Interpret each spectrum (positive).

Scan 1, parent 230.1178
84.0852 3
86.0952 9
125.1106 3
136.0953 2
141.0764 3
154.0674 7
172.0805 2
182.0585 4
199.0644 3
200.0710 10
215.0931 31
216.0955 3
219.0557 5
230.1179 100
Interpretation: The ion is C14H16NO2+. (p = 0.93). Elutes at 1.4 min.
Annotated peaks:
  230.1179: C14H16NO2+ (precursor)
  215.0931: C13H13NO2+•
  200.0710: C12H10NO2+

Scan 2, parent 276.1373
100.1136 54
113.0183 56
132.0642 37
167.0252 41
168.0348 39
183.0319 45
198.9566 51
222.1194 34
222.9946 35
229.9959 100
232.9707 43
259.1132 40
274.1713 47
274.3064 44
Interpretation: No annotation. Elutes at 1.7 min.

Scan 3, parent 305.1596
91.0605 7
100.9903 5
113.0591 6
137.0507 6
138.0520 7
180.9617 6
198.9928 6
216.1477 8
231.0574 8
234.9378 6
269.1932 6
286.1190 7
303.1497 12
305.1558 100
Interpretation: Not annotated. Elutes at 1.9 min.

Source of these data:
Organism or sample type: Homo sapiens
Mass spectrometer: maXis
Extract: 90% ethanol
Material: feces (swab extract)
Dataset: AMG 500 09202016
